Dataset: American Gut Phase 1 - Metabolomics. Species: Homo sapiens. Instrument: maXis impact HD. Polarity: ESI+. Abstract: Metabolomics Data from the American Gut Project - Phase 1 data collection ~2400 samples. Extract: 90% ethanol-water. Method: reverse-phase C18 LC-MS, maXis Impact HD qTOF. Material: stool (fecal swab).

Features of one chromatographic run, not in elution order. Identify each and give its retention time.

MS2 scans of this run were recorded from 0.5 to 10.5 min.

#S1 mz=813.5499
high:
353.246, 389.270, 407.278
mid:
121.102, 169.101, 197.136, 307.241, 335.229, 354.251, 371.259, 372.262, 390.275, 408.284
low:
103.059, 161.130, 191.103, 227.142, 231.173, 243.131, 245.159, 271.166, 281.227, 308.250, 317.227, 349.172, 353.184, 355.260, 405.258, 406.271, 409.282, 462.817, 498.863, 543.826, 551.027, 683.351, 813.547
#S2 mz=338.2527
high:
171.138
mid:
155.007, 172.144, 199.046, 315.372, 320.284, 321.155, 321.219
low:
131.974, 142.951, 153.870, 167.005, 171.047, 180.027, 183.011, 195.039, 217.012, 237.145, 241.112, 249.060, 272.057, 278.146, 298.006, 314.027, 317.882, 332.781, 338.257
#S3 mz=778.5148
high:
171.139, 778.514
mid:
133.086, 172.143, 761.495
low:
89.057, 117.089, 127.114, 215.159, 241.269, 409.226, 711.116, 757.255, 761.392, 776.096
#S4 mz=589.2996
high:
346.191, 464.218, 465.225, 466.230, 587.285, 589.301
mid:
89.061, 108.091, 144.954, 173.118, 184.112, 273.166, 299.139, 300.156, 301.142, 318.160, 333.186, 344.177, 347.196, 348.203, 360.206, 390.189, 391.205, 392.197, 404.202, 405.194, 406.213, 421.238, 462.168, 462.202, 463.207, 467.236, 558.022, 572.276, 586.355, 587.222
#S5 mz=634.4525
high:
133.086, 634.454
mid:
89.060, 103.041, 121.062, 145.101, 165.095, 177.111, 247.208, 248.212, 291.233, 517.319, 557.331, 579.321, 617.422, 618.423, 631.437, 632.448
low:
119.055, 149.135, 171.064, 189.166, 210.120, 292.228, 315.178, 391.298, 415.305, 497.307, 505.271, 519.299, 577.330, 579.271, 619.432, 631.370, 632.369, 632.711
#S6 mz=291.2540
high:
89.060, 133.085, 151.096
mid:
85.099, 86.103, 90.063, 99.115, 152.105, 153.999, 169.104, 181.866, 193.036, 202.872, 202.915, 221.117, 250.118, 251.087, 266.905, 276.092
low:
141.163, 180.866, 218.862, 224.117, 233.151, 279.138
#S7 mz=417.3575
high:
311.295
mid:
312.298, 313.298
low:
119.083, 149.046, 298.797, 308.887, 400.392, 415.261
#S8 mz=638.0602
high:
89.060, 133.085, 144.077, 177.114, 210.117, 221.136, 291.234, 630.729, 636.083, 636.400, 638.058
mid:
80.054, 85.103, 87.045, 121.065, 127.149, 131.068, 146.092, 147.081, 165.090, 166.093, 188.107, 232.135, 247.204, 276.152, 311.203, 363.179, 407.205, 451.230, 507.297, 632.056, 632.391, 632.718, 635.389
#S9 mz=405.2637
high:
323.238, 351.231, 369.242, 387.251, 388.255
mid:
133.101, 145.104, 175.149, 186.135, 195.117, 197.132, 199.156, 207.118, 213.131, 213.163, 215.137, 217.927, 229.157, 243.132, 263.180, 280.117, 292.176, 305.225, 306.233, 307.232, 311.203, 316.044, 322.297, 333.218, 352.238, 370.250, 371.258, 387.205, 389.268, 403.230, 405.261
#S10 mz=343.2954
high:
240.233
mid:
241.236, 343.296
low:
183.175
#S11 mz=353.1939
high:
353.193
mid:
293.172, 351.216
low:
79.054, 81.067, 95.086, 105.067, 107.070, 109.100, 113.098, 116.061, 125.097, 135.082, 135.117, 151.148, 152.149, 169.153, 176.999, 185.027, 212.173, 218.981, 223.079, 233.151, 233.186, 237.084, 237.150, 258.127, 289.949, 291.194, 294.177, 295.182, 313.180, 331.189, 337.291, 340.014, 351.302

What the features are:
S1 (813.5499): The ion is C48H77O10+. RT = 4.4 min.
Assigned peaks: 169.101 = C13H13+ | 307.241 = C23H31+ | 353.246 = C24H33O2+ | 371.259 = C24H35O3+ | 389.270 = C24H37O4+ | 405.258 = C31H33+ | 407.278 = C24H39O5+ | 813.547 = precursor
S2 (338.2527): The ion is C16H36NO6+. Another ion of the same compound would help confirm this. RT = 4.9 min.
Assigned peaks: 171.138 = C10H19O2+ loss of C6H17NO4
S3 (778.5148): The ion is C36H76NO16+. Another ion of the same compound would help confirm this. RT = 5.1 min.
Assigned peaks: 133.086 = C6H13O3+ | 171.139 = C10H19O2+ | 778.514 = precursor
S4 (589.2996): Likely formula C33H40N4O6 ([M+H]+, ion C33H41N4O6+). RT = 4.2 min.
Assigned peaks: 173.118 = C9H17O3+ | 184.112 = C13H14N+ | 299.139 = C17H19N2O3+ | 300.156 = C13H22N3O5+ | 301.142 = C18H21O4+ | 318.160 = C20H20N3O+ | 344.177 = C24H24O2+• | 346.191 = C22H24N3O+ | 348.203 = C19H28N2O4+• | 360.206 = C23H26N3O+ | 391.205 = C29H27O+ loss of C4H14N4O5 | 392.197 = C23H26N3O3+ loss of C10H15NO3 | 406.213 = C24H28N3O3+ loss of C9H13NO3 | 462.202 = C26H28N3O5+ loss of C7H13NO | 463.207 = C26H29N3O5+• | 464.218 = C26H30N3O5+ loss of C7H11NO | 465.225 = C28H33O6+ loss of C5H8N4 | 572.276 = C33H38N3O6+ loss of NH3 | 589.301 = precursor
Chance of each structure for C33H40N4O6 [M+H]+: CC=C1C(=Cc2[nH]c(C=C3N=C(CC4NC(=O)C(CC)=C4C)C(C)=C3CCC(=O)O)c(CCC(=O)O)c2C)NC(=O)C1C (in silico): 11% | other: 89%
S5 (634.4525): The ion is C33H64NO10+. RT = 6.4 min.
Assigned peaks: 89.060 = C4H9O2+ | 133.086 = C6H13O3+ | 145.101 = C11H13+ | 171.064 = C8H11O4+ | 177.111 = C8H17O4+ | 291.233 = C19H31O2+ | 292.228 = C18H30NO2+ | 315.178 = C16H27O6+ | 415.305 = C23H43O6+ | 617.422 = C33H61O10+ loss of NH3 | 634.454 = precursor
S6 (291.2540): Likely formula C16H34O4 ([M+H]+, ion C16H35O4+). RT = 5.9 min.
Assigned peaks: 141.163 = C10H21+ loss of C6H14O4 | 151.096 = C6H15O4+ loss of C10H20
Chance of each structure for C16H34O4 [M+H]+: 2-[2-(2-decoxyethoxy)ethoxy]ethanol, CCCCCCCCCCOCCOCCOCCO: 38% | 2-[2-[2-(3-methylnonoxy)ethoxy]ethoxy]ethanol, CCCCCCC(C)CCOCCOCCOCCO: 3% | other: 59%
S7 (417.3575): Likely formula C24H48O5 ([M+H]+, ion C24H49O5+). RT = 8.2 min.
Assigned peaks: 311.295 = C20H39O2+ loss of C4H10O3
Chance of each structure for C24H48O5 [M+H]+: 2-[2-(2-hydroxyethoxy)ethoxy]ethyl octadecanoate, CCCCCCCCCCCCCCCCCC(=O)OCCOCCOCCO: 49% | 2-[2-(2-hydroxyethoxy)ethoxy]ethyl 16-methylheptadecanoate, CC(C)CCCCCCCCCCCCCCC(=O)OCCOCCOCCO: 4% | other: 47%
S8 (638.0602): Level 4: C18H16FN7O18 | [M+H]+. RT = 6.2 min.
Assigned peaks: 87.045 = C4H7O2+ | 89.060 = C4H9O2+ | 144.077 = C5H10N3O2+ | 638.058 = precursor
S9 (405.2637): The ion is C24H37O5+. RT = 4.2 min.
Assigned peaks: 133.101 = C10H13+ | 175.149 = C13H19+ | 195.117 = C15H15+ | 197.132 = C15H17+ | 213.163 = C16H21+ loss of C8H16O5 | 229.157 = C16H21O+ loss of C8H16O4 | 305.225 = C23H29+ loss of CH8O5 | 323.238 = C23H31O+ loss of CH6O4 | 351.231 = C24H31O2+ loss of 3 H2O | 369.242 = C24H33O3+ loss of 2 H2O | 370.250 = C24H34O3+• | 387.251 = C24H35O4+ loss of H2O | 405.261 = precursor
Chance of each structure for C24H36O5 [M+H]+: 2beta,3beta-Dihydroxy-6-oxo-5alpha-chol-7-en-24-oic acid, CC(CCC(=O)O)C1CCC2C3=CC(=O)C4CC(O)C(O)CC4(C)C3CCC21C: 12% | 3alpha-Hydroxy-1,7-dioxo-5beta-cholan-24-oic Acid, CC(CCC(=O)O)C1CCC2C3C(=O)CC4CC(O)CC(=O)C4(C)C3CCC12C: 6% | CC(CCC(=O)O)C1CCC2C3C(=CC(=O)C12C)C1(C)CCC(O)CC1CC3O: 5% | other: 77%
S10 (343.2954): The ion is C19H39N2O3+. RT = 4.7 min.
Assigned peaks: 240.233 = C15H30NO+ loss of C4H9NO2 | 343.296 = precursor
S11 (353.1939): Likely formula C17H30O6 ([M+Na]+, ion C17H30NaO6+). RT = 5.6 min.
Assigned peaks: 79.054 = C6H7+ | 95.086 = C7H11+ | 107.070 = C4H11O3+ | 109.100 = C8H13+ | 125.097 = C8H13O+ | 135.117 = C10H15+ | 151.148 = C11H19+ | 233.151 = C13H22NaO2+ loss of C4H8O4 | 233.186 = C14H26NaO+ loss of C3H4O5 | 237.150 = C14H21O3+ loss of C3H9NaO3 | 291.194 = C16H28NaO3+ loss of CH2O3 | 293.172 = C15H26NaO4+ loss of C2H4O2 | 353.193 = precursor
Chance of each structure for C17H30O6 [M+Na]+: (3,7-diacetyloxy-2,8-dimethylnonan-5-yl) acetate, CC(=O)OC(CC(OC(C)=O)C(C)C)CC(OC(C)=O)C(C)C: 11% | 2,2-bis(acetyloxymethyl)nonyl acetate, CCCCCCCC(COC(C)=O)(COC(C)=O)COC(C)=O: 11% | other: 78%
